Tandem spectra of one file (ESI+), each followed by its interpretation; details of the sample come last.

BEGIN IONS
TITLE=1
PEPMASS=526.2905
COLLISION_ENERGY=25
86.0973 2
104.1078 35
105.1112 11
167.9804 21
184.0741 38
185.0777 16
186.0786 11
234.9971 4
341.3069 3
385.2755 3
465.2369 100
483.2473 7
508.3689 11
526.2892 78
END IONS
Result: No confident match or formula. It comes off at 3.2 min.

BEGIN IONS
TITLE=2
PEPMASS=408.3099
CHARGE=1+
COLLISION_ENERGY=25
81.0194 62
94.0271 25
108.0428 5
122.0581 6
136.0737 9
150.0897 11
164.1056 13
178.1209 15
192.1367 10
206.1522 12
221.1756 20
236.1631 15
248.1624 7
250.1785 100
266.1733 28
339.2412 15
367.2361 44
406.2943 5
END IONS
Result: No annotation. It comes off at 3.3 min.

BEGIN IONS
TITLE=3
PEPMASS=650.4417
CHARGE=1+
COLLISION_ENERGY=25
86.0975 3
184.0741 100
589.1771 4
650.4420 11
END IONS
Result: Composition C33H65NO9P+; not identified further. Class: Glycerophospholipids. It comes off at 3.3 min.

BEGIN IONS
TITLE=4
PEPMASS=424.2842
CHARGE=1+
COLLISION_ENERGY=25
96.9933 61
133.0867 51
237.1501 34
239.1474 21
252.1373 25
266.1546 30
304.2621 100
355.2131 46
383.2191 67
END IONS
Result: No confident match or formula. It comes off at 3.3 min.

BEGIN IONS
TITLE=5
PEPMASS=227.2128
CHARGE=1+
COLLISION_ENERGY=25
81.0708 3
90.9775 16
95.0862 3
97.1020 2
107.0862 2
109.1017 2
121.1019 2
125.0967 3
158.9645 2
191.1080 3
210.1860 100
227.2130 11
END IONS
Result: Best ion formula, uncertain: C13H27N2O+. It comes off at 3.3 min.

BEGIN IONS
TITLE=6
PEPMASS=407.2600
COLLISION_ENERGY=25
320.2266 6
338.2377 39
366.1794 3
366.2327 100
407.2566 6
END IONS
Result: Unknown. It comes off at 3.5 min.

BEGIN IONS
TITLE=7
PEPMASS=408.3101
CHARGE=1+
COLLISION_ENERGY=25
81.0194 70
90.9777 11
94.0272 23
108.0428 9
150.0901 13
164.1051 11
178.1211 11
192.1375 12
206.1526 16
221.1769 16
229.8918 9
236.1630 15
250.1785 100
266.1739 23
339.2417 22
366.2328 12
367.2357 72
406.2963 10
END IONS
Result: Unassigned. It comes off at 3.5 min.

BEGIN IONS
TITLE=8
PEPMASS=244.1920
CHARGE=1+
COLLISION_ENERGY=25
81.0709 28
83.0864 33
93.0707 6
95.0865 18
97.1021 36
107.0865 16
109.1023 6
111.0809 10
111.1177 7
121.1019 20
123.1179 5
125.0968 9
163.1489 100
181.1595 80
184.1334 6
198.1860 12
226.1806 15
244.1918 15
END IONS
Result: Fragments: 181.1595 C12H21O+, 163.1489 C12H19+. Composition C13H26NO3+; not identified further. It comes off at 3.6 min.

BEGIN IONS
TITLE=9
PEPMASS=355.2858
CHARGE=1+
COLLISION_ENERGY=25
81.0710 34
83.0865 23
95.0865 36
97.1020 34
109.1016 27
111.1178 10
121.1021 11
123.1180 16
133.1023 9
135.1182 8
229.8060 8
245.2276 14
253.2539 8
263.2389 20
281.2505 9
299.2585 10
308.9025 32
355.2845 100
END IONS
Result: Assigned ions: 109.1016 C8H13+, 97.1020 C7H13+, 95.0865 C7H11+, 81.0710 C6H9+. [M+H]+ of C21H38O4. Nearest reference: MG 18:2; the fit is partial. It comes off at 3.6 min.

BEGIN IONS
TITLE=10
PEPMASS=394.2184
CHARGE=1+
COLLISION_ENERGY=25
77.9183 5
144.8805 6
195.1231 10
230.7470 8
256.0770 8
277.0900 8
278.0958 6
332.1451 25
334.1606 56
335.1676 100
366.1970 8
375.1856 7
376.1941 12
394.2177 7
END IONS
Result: Not annotated. It comes off at 3.7 min.

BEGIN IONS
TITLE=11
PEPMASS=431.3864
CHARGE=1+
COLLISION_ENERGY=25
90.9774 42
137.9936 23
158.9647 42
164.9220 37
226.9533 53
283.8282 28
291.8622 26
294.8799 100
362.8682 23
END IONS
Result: Unassigned. It comes off at 3.8 min.

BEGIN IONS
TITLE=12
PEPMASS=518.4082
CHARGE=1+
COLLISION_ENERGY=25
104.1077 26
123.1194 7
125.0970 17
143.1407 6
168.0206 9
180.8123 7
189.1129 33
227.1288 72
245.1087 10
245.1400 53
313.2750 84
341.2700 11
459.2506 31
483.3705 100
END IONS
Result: Fragments: 483.3705 C28H51O6+, 313.2750 C19H37O3+, 227.1288 C12H19O4+. Composition C28H56NO7+; not identified further. Class: Glycerolipids. It comes off at 4.2 min.

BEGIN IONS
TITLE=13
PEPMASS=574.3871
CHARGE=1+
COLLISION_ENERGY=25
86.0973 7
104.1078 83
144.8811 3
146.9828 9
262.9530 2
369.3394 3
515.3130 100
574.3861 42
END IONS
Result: Fragments: 515.3130 C25H49NaO7P+, 104.1078 C5H14NO+. Likely formula C28H58NO7P ([M+Na]+, ion C28H58NNaO7P+). Class: Glycerophospholipids. It comes off at 4.2 min.

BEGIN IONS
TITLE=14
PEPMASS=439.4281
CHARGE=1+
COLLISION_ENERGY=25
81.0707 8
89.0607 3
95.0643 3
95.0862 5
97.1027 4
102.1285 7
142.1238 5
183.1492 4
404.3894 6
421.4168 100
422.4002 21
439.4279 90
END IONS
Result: Fragments: 421.4168 C27H53N2O+, 142.1238 C8H16NO+, 102.1285 C6H16N+, 97.1027 C7H13+, 95.0862 C7H11+, 81.0707 C6H9+. Composition C27H55N2O2+; not identified further. It comes off at 4.3 min.

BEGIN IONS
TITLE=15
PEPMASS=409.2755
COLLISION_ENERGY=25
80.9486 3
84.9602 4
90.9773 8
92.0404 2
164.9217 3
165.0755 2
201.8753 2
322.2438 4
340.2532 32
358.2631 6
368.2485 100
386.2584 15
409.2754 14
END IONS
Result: No confident match or formula. It comes off at 4.4 min.

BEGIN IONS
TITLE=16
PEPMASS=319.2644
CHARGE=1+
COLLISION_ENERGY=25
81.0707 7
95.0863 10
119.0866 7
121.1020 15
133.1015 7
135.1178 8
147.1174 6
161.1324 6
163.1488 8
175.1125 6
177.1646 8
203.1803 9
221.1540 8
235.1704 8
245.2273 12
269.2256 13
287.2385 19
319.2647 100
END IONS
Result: Losses: CH4O (methanol) to 287.2385, C3H6O2 (methyl acetate or propionic acid) to 245.2273. [M+H]+ of FA 20:4 methyl ester, C21H34O2; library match, given at the level the spectrum supports. It comes off at 4.5 min.

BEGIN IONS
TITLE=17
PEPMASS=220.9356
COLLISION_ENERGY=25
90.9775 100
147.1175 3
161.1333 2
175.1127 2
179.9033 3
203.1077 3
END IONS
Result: Not annotated. It comes off at 4.6 min.

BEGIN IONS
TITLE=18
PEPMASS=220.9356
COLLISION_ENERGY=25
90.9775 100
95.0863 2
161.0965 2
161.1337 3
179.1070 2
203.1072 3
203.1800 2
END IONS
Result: No annotation. It comes off at 4.7 min.

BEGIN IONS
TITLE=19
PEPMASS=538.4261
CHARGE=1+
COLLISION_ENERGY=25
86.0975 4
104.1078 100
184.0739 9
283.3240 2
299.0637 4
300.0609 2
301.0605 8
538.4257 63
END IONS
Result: Peaks explained: 184.0739 C5H15NO4P+, 104.1078 C5H14NO+, 86.0975 C5H12N+. Likely formula C28H60NO6P ([M+H]+, ion C28H61NO6P+). It comes off at 5.1 min.

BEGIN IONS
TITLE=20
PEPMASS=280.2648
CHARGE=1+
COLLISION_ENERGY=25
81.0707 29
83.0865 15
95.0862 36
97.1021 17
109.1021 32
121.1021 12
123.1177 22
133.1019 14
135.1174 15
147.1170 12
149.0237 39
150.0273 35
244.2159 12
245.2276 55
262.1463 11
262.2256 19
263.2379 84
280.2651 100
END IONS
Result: Composition C18H34NO+; not identified further. It comes off at 5.3 min.

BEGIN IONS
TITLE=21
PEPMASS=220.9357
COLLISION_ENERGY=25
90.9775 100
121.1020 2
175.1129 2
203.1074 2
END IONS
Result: No annotation. It comes off at 5.7 min.

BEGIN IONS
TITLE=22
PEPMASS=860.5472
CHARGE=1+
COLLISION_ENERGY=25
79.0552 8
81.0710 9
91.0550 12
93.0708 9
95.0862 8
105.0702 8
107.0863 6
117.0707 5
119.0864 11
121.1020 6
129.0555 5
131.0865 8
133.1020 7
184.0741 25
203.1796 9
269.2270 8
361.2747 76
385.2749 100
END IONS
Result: Fragments: 385.2749 C18H42O6P+, 184.0741 C5H15NO4P+. Likely formula C48H78NO10P ([M+H]+, ion C48H79NO10P+). Class: Glycerophospholipids. It comes off at 6.2 min.

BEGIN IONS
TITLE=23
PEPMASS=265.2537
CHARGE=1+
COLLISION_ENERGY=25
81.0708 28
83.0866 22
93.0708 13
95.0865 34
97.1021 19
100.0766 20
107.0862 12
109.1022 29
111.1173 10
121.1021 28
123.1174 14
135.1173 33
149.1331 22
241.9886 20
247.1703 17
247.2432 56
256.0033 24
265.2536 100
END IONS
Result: Fragment formulas: 247.2432 C18H31+, 135.1173 C10H15+, 95.0865 C7H11+. Composition C18H33O+; not identified further. Class: Fatty Acyls. It comes off at 6.3 min.

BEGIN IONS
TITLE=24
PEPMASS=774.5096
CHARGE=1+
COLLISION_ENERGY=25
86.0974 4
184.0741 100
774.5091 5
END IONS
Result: Likely formula C44H72NO8P ([M+H]+, ion C44H73NO8P+). Class: Glycerophospholipids. It comes off at 6.4 min.

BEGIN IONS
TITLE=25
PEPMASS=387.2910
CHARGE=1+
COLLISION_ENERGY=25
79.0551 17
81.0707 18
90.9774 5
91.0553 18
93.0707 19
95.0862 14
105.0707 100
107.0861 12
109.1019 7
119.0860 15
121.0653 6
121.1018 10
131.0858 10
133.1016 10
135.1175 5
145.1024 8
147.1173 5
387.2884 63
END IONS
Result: Peaks explained: 105.0707 C8H9+, 93.0707 C7H9+, 81.0707 C6H9+. Ion C25H39O3+; neutral C25H38O3, RDBE 7; structure open. It comes off at 6.7 min.

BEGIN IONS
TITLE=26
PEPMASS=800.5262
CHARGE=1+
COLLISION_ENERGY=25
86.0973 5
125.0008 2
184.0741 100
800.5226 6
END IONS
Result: Peaks explained: 184.0741 C5H15NO4P+, 86.0973 C5H12N+. phosphatidylcholine; PC 38:9; C46H74NO8P; [M+H]+. It comes off at 6.7 min.

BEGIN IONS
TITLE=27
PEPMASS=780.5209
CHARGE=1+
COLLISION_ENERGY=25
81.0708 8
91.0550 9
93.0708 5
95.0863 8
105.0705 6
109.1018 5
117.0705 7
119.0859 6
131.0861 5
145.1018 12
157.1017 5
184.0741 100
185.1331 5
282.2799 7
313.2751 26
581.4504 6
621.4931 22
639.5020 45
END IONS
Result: Peaks explained: 313.2751 C19H37O3+, 184.0741 C5H15NO4P+, 145.1018 C11H13+. Composition C43H75NO9P+; not identified further. Class: Glycerophospholipids. It comes off at 6.8 min.

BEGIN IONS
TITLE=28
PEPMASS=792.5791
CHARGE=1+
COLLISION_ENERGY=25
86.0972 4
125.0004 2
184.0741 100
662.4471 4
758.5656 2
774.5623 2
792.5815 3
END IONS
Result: Lipid PC 34:1;O2 (C42H82NO10P, [M+H]+); chains and positions are not fixed. It comes off at 6.8 min.

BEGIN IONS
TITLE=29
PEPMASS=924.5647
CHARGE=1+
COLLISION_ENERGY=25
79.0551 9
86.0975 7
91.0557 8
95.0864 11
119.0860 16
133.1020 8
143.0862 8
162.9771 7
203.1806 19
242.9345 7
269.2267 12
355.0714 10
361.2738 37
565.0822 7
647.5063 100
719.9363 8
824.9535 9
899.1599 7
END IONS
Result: Peaks explained: 203.1806 C15H23+, 119.0860 C9H11+. phosphatidylinositol; PI 40:8; C49H79O13P; [M+NH4]+. It comes off at 6.9 min.

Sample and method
Mass spectrometer: Thermo Q Exactive Plus Orbitrap
Method: positive mode, reversed phase C18
Run type: pooled QC
Sample: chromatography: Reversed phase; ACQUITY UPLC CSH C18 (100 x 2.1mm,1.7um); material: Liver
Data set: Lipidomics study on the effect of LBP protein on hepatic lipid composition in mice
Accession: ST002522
